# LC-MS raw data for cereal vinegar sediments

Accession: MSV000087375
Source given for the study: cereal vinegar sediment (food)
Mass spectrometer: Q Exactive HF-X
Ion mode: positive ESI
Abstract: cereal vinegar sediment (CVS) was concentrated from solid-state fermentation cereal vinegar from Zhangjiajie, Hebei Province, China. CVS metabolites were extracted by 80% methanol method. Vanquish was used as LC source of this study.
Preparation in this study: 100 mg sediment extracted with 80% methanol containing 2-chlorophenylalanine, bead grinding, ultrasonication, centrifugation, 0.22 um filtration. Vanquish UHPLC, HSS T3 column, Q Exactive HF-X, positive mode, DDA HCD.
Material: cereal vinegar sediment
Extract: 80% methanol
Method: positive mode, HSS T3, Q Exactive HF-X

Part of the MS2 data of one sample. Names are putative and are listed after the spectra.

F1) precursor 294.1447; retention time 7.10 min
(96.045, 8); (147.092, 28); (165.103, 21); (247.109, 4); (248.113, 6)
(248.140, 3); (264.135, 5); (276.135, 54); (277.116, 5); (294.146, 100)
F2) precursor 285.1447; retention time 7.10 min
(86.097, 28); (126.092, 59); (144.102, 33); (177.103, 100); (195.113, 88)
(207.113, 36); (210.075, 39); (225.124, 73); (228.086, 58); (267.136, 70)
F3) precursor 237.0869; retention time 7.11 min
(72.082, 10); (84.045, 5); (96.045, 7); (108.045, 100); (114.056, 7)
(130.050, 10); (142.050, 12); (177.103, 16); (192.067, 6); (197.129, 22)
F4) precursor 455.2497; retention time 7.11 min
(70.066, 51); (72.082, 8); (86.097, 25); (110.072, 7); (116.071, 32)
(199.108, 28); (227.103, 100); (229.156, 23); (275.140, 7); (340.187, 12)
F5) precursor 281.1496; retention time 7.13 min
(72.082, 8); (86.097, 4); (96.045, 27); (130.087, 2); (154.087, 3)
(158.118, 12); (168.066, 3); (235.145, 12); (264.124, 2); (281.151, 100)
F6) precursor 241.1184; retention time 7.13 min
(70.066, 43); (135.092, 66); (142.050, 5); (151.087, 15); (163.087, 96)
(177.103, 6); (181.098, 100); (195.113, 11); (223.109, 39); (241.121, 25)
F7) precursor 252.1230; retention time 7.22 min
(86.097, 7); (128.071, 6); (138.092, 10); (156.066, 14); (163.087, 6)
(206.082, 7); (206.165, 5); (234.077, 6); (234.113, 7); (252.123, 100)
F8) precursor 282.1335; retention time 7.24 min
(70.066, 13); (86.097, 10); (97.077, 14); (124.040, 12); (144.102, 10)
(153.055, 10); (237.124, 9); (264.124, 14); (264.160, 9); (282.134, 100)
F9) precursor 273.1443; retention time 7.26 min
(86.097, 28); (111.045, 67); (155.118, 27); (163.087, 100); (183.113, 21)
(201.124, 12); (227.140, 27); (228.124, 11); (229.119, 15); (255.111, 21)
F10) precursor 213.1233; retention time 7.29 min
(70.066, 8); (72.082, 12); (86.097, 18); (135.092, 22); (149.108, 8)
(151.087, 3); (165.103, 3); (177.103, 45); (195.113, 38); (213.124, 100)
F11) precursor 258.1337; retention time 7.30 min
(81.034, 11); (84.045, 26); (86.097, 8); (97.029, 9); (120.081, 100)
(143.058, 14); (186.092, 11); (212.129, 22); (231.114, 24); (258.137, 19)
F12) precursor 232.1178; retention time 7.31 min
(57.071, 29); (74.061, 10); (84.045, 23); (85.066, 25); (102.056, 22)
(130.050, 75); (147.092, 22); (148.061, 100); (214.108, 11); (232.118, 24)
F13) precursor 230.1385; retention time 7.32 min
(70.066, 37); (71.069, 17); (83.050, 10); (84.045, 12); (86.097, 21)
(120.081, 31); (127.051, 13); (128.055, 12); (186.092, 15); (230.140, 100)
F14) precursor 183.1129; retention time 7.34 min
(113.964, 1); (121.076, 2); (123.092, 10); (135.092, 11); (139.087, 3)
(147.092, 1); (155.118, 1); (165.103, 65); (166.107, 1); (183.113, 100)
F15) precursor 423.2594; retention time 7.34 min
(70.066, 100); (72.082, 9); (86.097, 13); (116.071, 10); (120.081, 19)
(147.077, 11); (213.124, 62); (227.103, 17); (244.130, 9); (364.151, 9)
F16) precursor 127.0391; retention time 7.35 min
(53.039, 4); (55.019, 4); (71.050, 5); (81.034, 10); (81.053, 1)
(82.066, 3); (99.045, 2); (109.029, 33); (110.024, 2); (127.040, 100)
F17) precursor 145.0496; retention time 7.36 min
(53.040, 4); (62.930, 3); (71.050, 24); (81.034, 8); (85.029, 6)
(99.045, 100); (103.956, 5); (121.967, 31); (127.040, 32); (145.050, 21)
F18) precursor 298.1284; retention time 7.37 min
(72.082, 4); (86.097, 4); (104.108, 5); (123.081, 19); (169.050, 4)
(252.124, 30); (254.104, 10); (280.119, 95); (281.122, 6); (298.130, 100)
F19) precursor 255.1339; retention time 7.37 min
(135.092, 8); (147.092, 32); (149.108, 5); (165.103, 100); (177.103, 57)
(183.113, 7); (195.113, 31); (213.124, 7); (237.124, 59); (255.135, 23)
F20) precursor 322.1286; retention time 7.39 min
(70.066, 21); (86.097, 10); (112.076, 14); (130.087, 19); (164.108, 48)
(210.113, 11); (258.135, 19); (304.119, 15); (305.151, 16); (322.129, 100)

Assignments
F1 (294.1447): Ion formula C14H20N3O4+; adduct and structure open. Likely class: Carboxylic acids and derivatives.
Assigned peaks: 294.146 = precursor | 276.135 = C14H18N3O3+ loss of H2O | 264.135 = C13H18N3O3+ loss of CH2O | 248.140 = C13H18N3O2+ loss of CH2O2 | 247.109 = C13H15N2O3+ loss of CH5NO | 165.103 = C9H13N2O+ | 147.092 = C9H11N2+ | 96.045 = C5H6NO+
F2 (285.1447): Ion formula C13H21N2O5+; adduct and structure open.
Assigned peaks: 225.124 = C11H17N2O3+ loss of C2H4O2 | 207.113 = C11H15N2O2+ loss of C2H6O3 | 195.113 = C10H15N2O2+ loss of C3H6O3 | 177.103 = C10H13N2O+ | 144.102 = C7H14NO2+ | 126.092 = C7H12NO+ | 86.097 = C5H12N+
F3 (237.0869): Ion formula C11H13N2O4+; adduct and structure open. Likely class: Carboxylic acids and derivatives.
Assigned peaks: 192.067 = C10H10NO3+ loss of CH3NO | 142.050 = C6H8NO3+ loss of C5H5NO | 130.050 = C5H8NO3+ | 114.056 = C5H8NO2+ | 108.045 = C6H6NO+ | 96.045 = C5H6NO+ | 84.045 = C4H6NO+
F4 (455.2497): C21H35N4O7+; most likely C21H34N4O7 as [M+H]+. No structure assigned. Likely class: Polypeptides.
Assigned peaks: 340.187 = C16H26N3O5+ | 275.140 = C15H19N2O3+ | 229.156 = C11H21N2O3+ | 227.103 = C10H15N2O4+ | 199.108 = C9H15N2O3+ | 116.071 = C5H10NO2+ | 110.072 = C5H8N3+ | 86.097 = C5H12N+ | 72.082 = C4H10N+ | 70.066 = C4H8N+
Structure candidates for C21H34N4O7 [M+H]+, most likely first: CCC(C)C(NC(=O)C(CCC(=O)O)NC(=O)C1CCCN1)C(=O)N1CCCC1C(=O)O (in silico) 7% | CC(C)CC(NC(=O)C(CCC(=O)O)NC(=O)C1CCCN1)C(=O)N1CCCC1C(=O)O (in silico) 4% | not listed 89%
F5 (281.1496): Ion formula C14H21N2O4+; adduct and structure open. Likely class: Carboxylic acids and derivatives.
Assigned peaks: 281.151 = precursor | 264.124 = C14H18NO4+ loss of NH3 | 235.145 = C13H19N2O2+ loss of CH2O2 | 168.066 = C8H10NO3+ | 158.118 = C8H16NO2+ | 154.087 = C8H12NO2+ | 130.087 = C6H12NO2+ | 96.045 = C5H6NO+ | 86.097 = C5H12N+ | 72.082 = C4H10N+
F6 (241.1184): C11H17N2O4+; most likely C11H16N2O4 as [M+H]+. No structure assigned.
Assigned peaks: 241.121 = precursor | 223.109 = C11H15N2O3+ loss of H2O | 195.113 = C10H15N2O2+ loss of CH2O2 | 181.098 = C9H13N2O2+ loss of C2H4O2 | 177.103 = C10H13N2O+ loss of CH2O2 + H2O | 163.087 = C9H11N2O+ loss of C2H6O3 | 151.087 = C8H11N2O+ loss of C3H6O3 | 142.050 = C6H8NO3+ loss of C5H9NO | 135.092 = C8H11N2+ | 70.066 = C4H8N+
F7 (252.1230): C13H18NO4+; most likely C13H17NO4 as [M+H]+. No structure assigned.
Assigned peaks: 252.123 = precursor | 234.113 = C13H16NO3+ loss of H2O | 206.082 = C11H12NO3+ loss of C2H6O | 156.066 = C7H10NO3+ loss of C6H8O | 138.092 = C8H12NO+ | 128.071 = C6H10NO2+ | 86.097 = C5H12N+
F8 (282.1335): Ion formula C14H20NO5+; adduct and structure open.
Assigned peaks: 282.134 = precursor | 264.124 = C14H18NO4+ loss of H2O | 153.055 = C8H9O3+ | 144.102 = C7H14NO2+ | 124.040 = C6H6NO2+ | 86.097 = C5H12N+ | 70.066 = C4H8N+
F9 (273.1443): Ion formula C12H21N2O5+; adduct and structure open.
Assigned peaks: 255.111 = C12H17NO5+• | 229.119 = C10H17N2O4+ loss of C2H4O | 228.124 = C11H18NO4+ loss of CH3NO | 227.140 = C11H19N2O3+ loss of CH2O2 | 201.124 = C9H17N2O3+ loss of C3H4O2 | 183.113 = C9H15N2O2+ loss of C3H6O3 | 163.087 = C9H11N2O+ | 155.118 = C8H15N2O+ | 111.045 = C6H7O2+ | 86.097 = C5H12N+
F10 (213.1233): Ion formula C10H17N2O3+; adduct and structure open. Likely class: Diazines. Possibly formed in the source.
Assigned peaks: 213.124 = precursor | 195.113 = C10H15N2O2+ loss of H2O | 177.103 = C10H13N2O+ loss of 2 H2O | 165.103 = C9H13N2O+ loss of CH4O2 | 151.087 = C8H11N2O+ loss of C2H6O2 | 149.108 = C9H13N2+ loss of CH2O2 + H2O | 135.092 = C8H11N2+ loss of C2H6O3 | 86.097 = C5H12N+ | 72.082 = C4H10N+ | 70.066 = C4H8N+
F11 (258.1337): Ion formula C12H20NO5+; adduct and structure open.
Assigned peaks: 258.137 = precursor | 212.129 = C11H18NO3+ loss of CH2O2 | 186.092 = C12H12NO+ loss of H8O4 | 120.081 = C8H10N+ | 97.029 = C5H5O2+ | 86.097 = C5H12N+ | 84.045 = C4H6NO+ | 81.034 = C5H5O+
F12 (232.1178): C10H18NO5+; most likely C10H17NO5 as [M+H]+. No structure assigned. Likely class: Carboxylic acids and derivatives.
Assigned peaks: 232.118 = precursor | 214.108 = C10H16NO4+ loss of H2O | 148.061 = C5H10NO4+ loss of C5H8O | 130.050 = C5H8NO3+ | 102.056 = C4H8NO2+ | 85.066 = C5H9O+ | 84.045 = C4H6NO+ | 74.061 = C3H8NO+ | 57.071 = C4H9+
F13 (230.1385): Ion formula C11H20NO4+; adduct and structure open.
Assigned peaks: 230.140 = precursor | 120.081 = C8H10N+ | 86.097 = C5H12N+ | 84.045 = C4H6NO+ | 83.050 = C5H7O+ | 70.066 = C4H8N+
F14 (183.1129): Ion formula C9H15N2O2+; adduct and structure open.
Assigned peaks: 183.113 = precursor | 165.103 = C9H13N2O+ loss of H2O | 139.087 = C7H11N2O+ loss of C2H4O | 135.092 = C8H11N2+ loss of CH4O2 | 123.092 = C7H11N2+ loss of C2H4O2
F15 (423.2594): C21H35N4O5+; most likely C21H34N4O5 as [M+H]+. No structure assigned. Likely class: Polypeptides.
Assigned peaks: 244.130 = C10H18N3O4+ | 227.103 = C10H15N2O4+ | 213.124 = C10H17N2O3+ | 147.077 = C5H11N2O3+ | 120.081 = C8H10N+ | 116.071 = C5H10NO2+ | 86.097 = C5H12N+ | 72.082 = C4H10N+ | 70.066 = C4H8N+
F16 (127.0391): Ion formula C6H7O3+; adduct and structure open. Co-elutes with F17, which gives this ion as a fragment: possibly formed in the source.
Assigned peaks: 127.040 = precursor | 109.029 = C6H5O2+ loss of H2O | 99.045 = C5H7O2+ loss of CO | 81.034 = C5H5O+ loss of CH2O2 | 71.050 = C4H7O+ loss of C2O2 | 55.019 = C3H3O+ loss of C3H4O2 | 53.039 = C4H5+ loss of C2H2O3
F17 (145.0496): Ion formula C6H9O4+; adduct and structure open.
Assigned peaks: 145.050 = precursor | 127.040 = C6H7O3+ loss of H2O | 99.045 = C5H7O2+ loss of CH2O2 | 85.029 = C4H5O2+ loss of C2H4O2 | 81.034 = C5H5O+ loss of CH2O2 + H2O | 71.050 = C4H7O+ loss of C2H2O3
F18 (298.1284): C14H20NO6+; most likely C14H19NO6 as [M+H]+. No structure assigned.
Assigned peaks: 298.130 = precursor | 280.119 = C14H18NO5+ loss of H2O | 254.104 = C12H16NO5+ loss of C2H4O | 252.124 = C13H18NO4+ loss of CH2O2 | 169.050 = C8H9O4+ | 123.081 = C8H11O+ | 104.108 = C5H14NO+ | 86.097 = C5H12N+ | 72.082 = C4H10N+
Structure candidates for C14H19NO6 [M+H]+, most likely first: COc1cc(CCNC(CCC(=O)O)C(=O)O)ccc1O 6% | CC(C)C(NC(Cc1ccc(O)c(O)c1)C(=O)O)C(=O)O 6% | not listed 88%
F19 (255.1339): Ion formula C12H19N2O4+; adduct and structure open.
Assigned peaks: 255.135 = precursor | 237.124 = C12H17N2O3+ loss of H2O | 213.124 = C10H17N2O3+ loss of C2H2O | 195.113 = C10H15N2O2+ loss of C2H4O2 | 183.113 = C9H15N2O2+ loss of C3H4O2 | 177.103 = C10H13N2O+ loss of C2H6O3 | 165.103 = C9H13N2O+ loss of C3H6O3 | 149.108 = C9H13N2+ | 147.092 = C9H11N2+ | 135.092 = C8H11N2+
F20 (322.1286): Formula C16H19NO6 ([M+H]+), rings plus double bonds: 8. No structure assigned.
Assigned peaks: 322.129 = precursor | 304.119 = C16H18NO5+ loss of H2O | 210.113 = C11H16NO3+ | 164.108 = C10H14NO+ | 130.087 = C6H12NO2+ | 112.076 = C6H10NO+ | 86.097 = C5H12N+ | 70.066 = C4H8N+
